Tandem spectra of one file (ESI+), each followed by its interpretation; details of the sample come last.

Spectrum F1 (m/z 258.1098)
98.9833 (18, H4O4P+), 99.0898 (13), 104.1049 (99, C5H14NO+), 112.0514 (8), 114.0671 (26), 124.9985 (100, C2H6O4P+), 126.0637 (20), 140.0713 (25, C7H10NO2+), 144.0747 (9), 144.1013 (26, C7H14NO2+), 146.0957 (13), 152.0453 (11, C4H11NO3P+), 158.1197 (17), 166.0579 (10), 184.0734 (91, C5H15NO4P+ (C3H6O2 lost)), 185.0735 (13), 198.0797 (8), 256.1720 (10)
Result: Composition C8H21NO6P+; not identified further. Class: Glycerophospholipids. Confidence 0.99. Elutes at 0.3 min.

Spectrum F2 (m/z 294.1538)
98.0965 (6, C6H12N+), 112.0388 (6, C5H6NO2+), 113.0255 (5), 128.1004 (8), 140.1054 (6, C8H14NO+), 143.0569 (8), 144.1009 (5, C7H14NO2+), 161.0678 (21), 168.1013 (5, C9H14NO2+), 170.1183 (5, C9H16NO2+), 180.1043 (5), 212.1299 (36), 230.1376 (100, C11H20NO4+ (CH2O2 + H2O lost)), 231.1405 (14), 258.1339 (36, C12H20NO5+ (2 H2O lost)), 259.1141 (7, C12H19O6+ (H2O + NH3 lost)), 259.1339 (6), 276.1453 (19, C12H22NO6+ (H2O lost))
Result: Likely formula C12H23NO7 ([M+H]+, ion C12H24NO7+). Class: Carboxylic acids and derivatives. Confidence 0.93. Elutes at 0.4 min.

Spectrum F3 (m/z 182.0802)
95.0493 (60, C6H7O+ (C3H5NO2 lost)), 107.0501 (20, C7H7O+ (C2H5NO2 lost)), 110.0116 (5), 117.0570 (14), 118.0556 (6), 119.0485 (91, C8H7O+ (CH5NO2 lost)), 120.0521 (13), 123.0443 (82, C7H7O2+ (C2H5NO lost)), 123.0853 (5), 124.0503 (9), 136.0753 (100, C8H10NO+ (CH2O2 lost)), 137.0601 (6), 138.0623 (6), 147.0430 (21, C9H7O2+ (H2O + NH3 lost)), 148.0413 (24), 166.0466 (8), 180.0698 (7), 180.1002 (22)
Result: Formula C9H11NO3, ion [M+H]+. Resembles Tyrosine (NC(Cc1ccc(O)cc1)C(=O)O) but not peak for peak; possibly an isomer. The spectrum does not separate it from o-Tyrosine (NC(Cc1ccccc1O)C(=O)O). Belongs to Organic acids and derivatives / Carboxylic acids and derivatives. Elutes at 0.4 min.

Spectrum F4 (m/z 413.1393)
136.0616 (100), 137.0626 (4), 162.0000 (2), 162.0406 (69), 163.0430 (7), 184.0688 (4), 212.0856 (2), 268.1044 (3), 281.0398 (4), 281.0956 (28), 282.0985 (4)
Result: [M+H]+ of C15H20N6O8. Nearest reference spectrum N6-Threonylcarbamoyladenosine, O=C(O)C(NC(=O)Nc1ncnc2c1ncn2C1OC(CO)C(O)C1O)C(C)O; the fit is partial, so an isomer is as likely. Class: Nucleosides, nucleotides, and analogues > Purine nucleosides. Elutes at 2.3 min.

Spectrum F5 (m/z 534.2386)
103.0382 (100, C4H7O3+), 131.0709 (28, C6H11O3+), 133.0852 (98, C6H13O3+), 141.0184 (14, C6H5O4+), 147.0669 (14), 163.0961 (12, C7H15O4+), 175.0949 (30, C8H15O4+), 177.1129 (39, C8H17O4+), 191.0868 (18), 207.1118 (19), 209.1376 (15, C9H21O5+), 219.1217 (14, C10H19O5+), 235.1165 (17, C10H19O6+), 295.1740 (15, C13H27O7+), 313.1829 (17, C13H29O8+), 341.1816 (52), 342.1818 (11), 363.1654 (14)
Result: Composition C20H40NO15+; not identified further. Class: Organooxygen compounds. Confidence 0.98. Elutes at 2.6 min.

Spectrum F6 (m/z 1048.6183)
337.2517 (13), 338.2537 (4), 462.2659 (100), 463.2672 (30), 464.2697 (8), 480.2753 (57), 481.2809 (17), 482.2766 (5), 498.2849 (45), 499.2876 (14), 500.2914 (5), 516.2972 (23), 517.3019 (7), 520.2747 (4), 538.2800 (18), 539.2844 (4), 1031.5964 (9, C52H91N2O14S2+ (NH3 lost)), 1032.5891 (4, C51H90N3O14S2+ (CH4 lost))
Result: Composition C52H94N3O14S2+; not identified further. This ion alone may not settle the call. Confidence 0.98. Elutes at 4.1 min.

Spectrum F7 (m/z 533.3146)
109.1014 (7, C8H13+), 145.0991 (7, C11H13+), 159.1179 (8, C9H19S+), 173.1326 (6, C13H17+), 184.0741 (37), 199.1494 (7), 213.1642 (13), 215.1807 (5), 227.1812 (8, C14H27S+), 241.1933 (5, C18H25+), 253.1982 (12, C16H29S+), 255.2111 (10), 381.3139 (37, C24H45OS+), 382.3169 (9), 399.3231 (100, C24H47O2S+), 400.3244 (27), 417.3345 (13, C24H49O3S+), 462.2608 (11)
Result: Level 3: C27H48O8S | [M+H]+ | CC(CCCC(C)(O)COS(=O)(=O)O)C1CCC2C3C(O)CC4CC(O)CCC4(C)C3CC(O)C12C or isomer. Belongs to Lipids and lipid-like molecules / Steroids and steroid derivatives. Elutes at 4.8 min.

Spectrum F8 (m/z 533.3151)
145.1013 (6, C11H13+), 159.1153 (7, C12H15+), 161.1323 (6, C12H17+), 184.0735 (37), 199.1505 (6, C12H23S+), 213.1651 (10), 227.1793 (7), 241.1942 (6, C18H25+), 253.1939 (9, C19H25+), 255.2097 (9, C19H27+), 363.3009 (6), 381.3124 (32), 382.3172 (10), 399.3244 (100, C24H47O2S+), 400.3263 (33), 417.3308 (12), 462.2642 (6), 479.2791 (7, C27H43O5S+ (3 H2O lost))
Result: C27H48O8S, [M+H]+, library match (level 2). SMILES CC(CCCC(C)(O)COS(=O)(=O)O)C1CCC2C3C(O)CC4CC(O)CCC4(C)C3CC(O)C12C No standard was run, so an isomer is possible. Belongs to Lipids and lipid-like molecules > Steroids and steroid derivatives. Elutes at 4.8 min.

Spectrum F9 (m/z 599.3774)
147.1168 (3), 161.1314 (3), 201.1634 (4, C15H21+), 213.1630 (5, C16H21+), 215.1795 (5, C16H23+), 227.1777 (6, C17H23+), 241.1953 (8, C18H25+), 253.1947 (16, C19H25+), 254.1988 (4), 255.2094 (6, C19H27+), 281.2252 (5, C21H29+), 351.3022 (21), 352.3072 (6), 369.3129 (100, C26H41O+), 370.3174 (30), 371.3209 (4), 387.3240 (27, C26H43O2+), 388.3266 (7)
Result: Likely formula C32H54O10 ([M+H]+, ion C32H55O10+). Class: Steroids and steroid derivatives. Confidence 0.96. Elutes at 5.1 min.

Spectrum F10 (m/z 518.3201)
104.1056 (44, C5H14NO+), 146.9829 (38, C4H4O4P+), 164.9951 (5), 184.0726 (80), 301.2035 (6), 313.2702 (30, C19H37O3+), 314.2781 (12), 337.2550 (7), 415.1974 (5), 459.1591 (9), 459.2468 (100, C21H41NaO7P+ (C3H9N lost)), 460.2116 (8), 460.2474 (22), 461.2281 (4), 515.3839 (4), 516.4109 (6), 516.4539 (5), 518.3212 (7, C24H50NNaO7P+ (precursor))
Result: [M+Na]+ of LPC 16:0, C24H50NO7P. Confidence 0.92. Elutes at 7.5 min.

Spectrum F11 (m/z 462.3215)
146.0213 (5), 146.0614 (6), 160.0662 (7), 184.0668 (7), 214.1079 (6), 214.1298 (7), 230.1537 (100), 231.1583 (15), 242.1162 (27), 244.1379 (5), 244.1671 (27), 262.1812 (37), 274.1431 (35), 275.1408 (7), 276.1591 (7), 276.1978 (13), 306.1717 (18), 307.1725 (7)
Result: Unknown. Elutes at 7.9 min.

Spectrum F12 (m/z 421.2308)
98.9846 (2), 141.0842 (6), 146.9803 (60, C2H5NaO4P+), 147.9792 (4), 171.0553 (2), 184.0776 (5), 203.0436 (21), 204.0379 (3), 221.0532 (53, C6H15NaO5P+), 222.0570 (5), 262.0893 (3), 321.0544 (3), 321.1416 (79, C12H27NaO6P+), 322.1434 (17), 323.1397 (4), 377.2004 (3), 419.3125 (6), 421.2287 (100, C18H39NaO7P+ (precursor))
Result: Likely formula C18H39O7P ([M+Na]+, ion C18H39NaO7P+). Class: Organic phosphoric acids and derivatives. Confidence 0.97. Elutes at 7.9 min.
Chance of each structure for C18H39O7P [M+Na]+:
  Tri(butoxyethyl)phosphate, CCCCOCCOP(=O)(OCCOCCCC)OCCOCCCC (0.17)
  something else (0.83)

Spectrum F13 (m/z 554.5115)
226.2513 (52, C15H32N+), 227.2522 (12), 252.2645 (7), 264.2668 (11, C18H34N+), 460.4837 (41, C32H62N+ (C2H6O4 lost)), 461.4915 (15), 472.4854 (18, C33H62N+ (CH6O4 lost)), 473.4784 (9), 490.4984 (30, C33H64NO+ (CH2O2 + H2O lost)), 491.5027 (16), 506.4887 (86, C33H64NO2+ (CH4O2 lost)), 507.4920 (32), 518.4067 (9), 518.4885 (40, C34H64NO2+ (2 H2O lost)), 519.4916 (18), 536.4989 (100, C34H66NO3+ (H2O lost)), 537.5006 (39), 538.5082 (9)
Result: Likely formula C34H67NO4 ([M+H]+, ion C34H68NO4+). Class: Sphingolipids. Confidence 0.98. Elutes at 8.1 min.

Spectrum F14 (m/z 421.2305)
120.9613 (3), 141.0798 (2), 146.9810 (50, C2H5NaO4P+), 155.0167 (4), 203.0418 (19, C6H13NaO4P+), 221.0544 (61), 222.0655 (2), 241.1781 (3), 321.0821 (5), 321.1405 (87, C12H27NaO6P+), 322.1457 (11), 346.2390 (2), 421.2296 (100, C18H39NaO7P+ (precursor))
Result: Likely formula C18H39O7P ([M+Na]+, ion C18H39NaO7P+). Class: Organic phosphoric acids and derivatives. Confidence 0.97. Elutes at 8.4 min.
Chance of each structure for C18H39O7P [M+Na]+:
  Tri(butoxyethyl)phosphate, CCCCOCCOP(=O)(OCCOCCCC)OCCOCCCC (0.17)
  something else (0.83)

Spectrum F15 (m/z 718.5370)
184.0727 (40, C5H15NO4P+), 239.2362 (7, C16H31O+), 252.2662 (19, C17H34N+), 253.2710 (5), 264.2674 (100, C18H34N+), 265.2688 (24), 272.2523 (5), 282.2755 (14, C18H36NO+), 308.2932 (5, C20H38NO+), 506.4879 (6), 518.4933 (17, C34H64NO2+), 519.4904 (7), 520.5074 (4, C34H66NO2+), 536.5002 (11, C34H66NO3+), 537.5029 (4), 577.4180 (5, C31H62O7P+), 577.5154 (56, C37H69O4+), 578.5187 (25)
Result: Composition C39H77NO8P+; not identified further. Class: Glycerophospholipids. Confidence 0.99. Elutes at 8.5 min.

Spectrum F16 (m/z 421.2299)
141.0871 (6, C6H14NaO2+), 146.9814 (72, C2H5NaO4P+), 164.9915 (2), 203.0450 (21), 221.0036 (3), 221.0541 (55), 222.0579 (6), 321.0533 (5), 321.1428 (100, C12H27NaO6P+), 322.1403 (15), 419.2885 (2), 421.2302 (88, C18H39NaO7P+ (precursor))
Result: Likely formula C18H39O7P ([M+Na]+, ion C18H39NaO7P+). Class: Organic phosphoric acids and derivatives. Confidence 0.98. Elutes at 9.0 min.
Chance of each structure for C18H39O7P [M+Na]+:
  Tri(butoxyethyl)phosphate, CCCCOCCOP(=O)(OCCOCCCC)OCCOCCCC (0.17)
  something else (0.83)

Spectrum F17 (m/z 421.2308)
120.9633 (3), 141.0888 (7), 146.9808 (70, C2H5NaO4P+), 203.0432 (20, C6H13NaO4P+), 204.0424 (3), 221.0548 (46), 222.0558 (4), 277.1148 (3), 321.0630 (4), 321.1434 (100, C12H27NaO6P+), 322.1458 (14), 421.2276 (91, C18H39NaO7P+ (precursor))
Result: Likely formula C18H39O7P ([M+Na]+, ion C18H39NaO7P+). Class: Organic phosphoric acids and derivatives. Confidence 0.99. Elutes at 9.0 min.
Chance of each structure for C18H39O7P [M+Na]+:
  Tri(butoxyethyl)phosphate, CCCCOCCOP(=O)(OCCOCCCC)OCCOCCCC (0.17)
  something else (0.83)

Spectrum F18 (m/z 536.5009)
99.0764 (4), 148.0098 (4), 236.2373 (4), 250.2535 (10, C17H32N+), 252.2567 (4), 256.2689 (5), 257.2692 (4), 262.2512 (100, C18H32N+), 263.2535 (25), 264.2706 (63), 265.2634 (13), 280.2621 (13, C18H34NO+), 282.2788 (5, C18H36NO+), 283.2758 (4), 516.4359 (4), 534.3206 (3), 534.4297 (5), 534.4822 (12)
Result: Cer 34:2;O2, C34H65NO3, [M+H]+; ceramide by its class-specific fragments. Elutes at 9.1 min.

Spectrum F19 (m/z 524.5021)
184.0722 (2), 238.2538 (13, C16H32N+), 239.2531 (3), 250.2519 (100, C17H32N+), 251.2549 (20), 252.2668 (2), 264.2655 (12, C18H34N+), 265.2688 (3), 268.2615 (15, C17H34NO+), 269.2658 (3), 282.2783 (2)
Result: Likely formula C33H65NO3 ([M+H]+, ion C33H66NO3+). Class: Sphingolipids. Confidence 1.00. Elutes at 9.2 min.

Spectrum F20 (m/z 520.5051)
236.2384 (2), 252.2669 (11, C17H34N+), 253.2742 (2), 264.2664 (100, C18H34N+), 265.2706 (21), 266.2760 (2), 282.2777 (14, C18H36NO+), 283.2807 (2)
Result: Composition C34H66NO2+; not identified further. Class: Sphingolipids. Confidence 1.00. Elutes at 9.4 min.

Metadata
Source given for the study: animalia
MS platform: maXis
Preparation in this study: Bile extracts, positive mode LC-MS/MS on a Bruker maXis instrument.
Method: positive mode LC-MS/MS, maXis
Material: bile
Title: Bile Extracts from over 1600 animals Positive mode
